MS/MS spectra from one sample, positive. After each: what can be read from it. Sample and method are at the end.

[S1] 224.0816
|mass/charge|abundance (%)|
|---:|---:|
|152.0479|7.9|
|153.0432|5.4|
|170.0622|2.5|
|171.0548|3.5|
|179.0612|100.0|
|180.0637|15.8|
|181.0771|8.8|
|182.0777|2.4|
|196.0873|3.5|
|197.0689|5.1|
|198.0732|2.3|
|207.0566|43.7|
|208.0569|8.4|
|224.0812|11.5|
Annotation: phenazine-1-carboxamide, NC(=O)c1cccc2nc3ccccc3nc12; C13H9N3O, [M+H]+. No standard was run. Confidence 0.94. It comes off at 186 s.
Candidates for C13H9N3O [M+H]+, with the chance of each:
- phenazine-1-carboxamide, NC(=O)c1cccc2nc3ccccc3nc12, p=94%
- none of these, p=6%
Peak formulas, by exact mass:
- 224.0812 C13H10N3O+ (precursor)
- 207.0566 C13H7N2O+ loss of NH3
- 197.0689 C12H9N2O+ loss of HCN
- 181.0771 C12H9N2+ loss of HNCO
- 179.0612 C12H7N2+ loss of CH3NO
- 152.0479 C11H6N+ loss of C2H4N2O

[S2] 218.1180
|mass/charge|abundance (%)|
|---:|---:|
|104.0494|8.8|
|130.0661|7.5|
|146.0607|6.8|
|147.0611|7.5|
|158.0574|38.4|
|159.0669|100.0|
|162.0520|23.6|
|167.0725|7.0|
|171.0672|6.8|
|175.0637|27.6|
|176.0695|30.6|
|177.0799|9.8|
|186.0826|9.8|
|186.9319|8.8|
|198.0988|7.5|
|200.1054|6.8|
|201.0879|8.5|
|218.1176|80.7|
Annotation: The ion is C13H16NO2+. Confidence 0.96. It comes off at 184 s.
Candidates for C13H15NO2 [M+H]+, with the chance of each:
- 5-(propoxymethyl)quinolin-8-ol, CCCOCc1ccc(O)c2ncccc12, p=5%
- 3-butyl-4-hydroxyquinolin-2(1H)-one, CCCCc1c(O)c2ccccc2[nH]c1=O, p=4%
- 3-butyl-2-hydroxyisoquinolin-1-one, CCCCc1cc2ccccc2c(=O)n1O, p=3%
- none of these, p=88%
Peak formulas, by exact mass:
- 218.1176 C13H16NO2+ (precursor)
- 200.1054 C13H14NO+ loss of H2O
- 176.0695 C10H10NO2+ loss of C3H6
- 146.0607 C9H8NO+ loss of C4H8O
- 130.0661 C9H8N+ loss of C4H8O2
- 104.0494 C7H6N+ loss of C6H10O2

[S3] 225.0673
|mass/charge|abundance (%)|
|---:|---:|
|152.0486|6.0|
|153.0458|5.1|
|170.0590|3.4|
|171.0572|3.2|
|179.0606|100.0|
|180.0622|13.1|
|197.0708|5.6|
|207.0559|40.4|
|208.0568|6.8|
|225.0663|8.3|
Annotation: phenazine-1-carboxylic acid, O=C(O)c1cccc2nc3ccccc3nc12; C13H8N2O2, [M+H]+. No standard was run. Confidence 0.96. It comes off at 205 s.
Candidates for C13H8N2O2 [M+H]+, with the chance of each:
- phenazine-1-carboxylic acid, O=C(O)c1cccc2nc3ccccc3nc12, p=96%
- none of these, p=4%
Peak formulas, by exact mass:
- 225.0663 C13H9N2O2+ (precursor)
- 207.0559 C13H7N2O+ loss of H2O
- 197.0708 C12H9N2O+ loss of CO
- 179.0606 C12H7N2+ loss of CH2O2
- 152.0486 C11H6N+ loss of C2H3NO2

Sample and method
Organism or sample type: Pseudomonas aeruginosa
Acquired on: microTOF LC
Extract: ethyl acetate/methanol
Strain: PA14
Genotype: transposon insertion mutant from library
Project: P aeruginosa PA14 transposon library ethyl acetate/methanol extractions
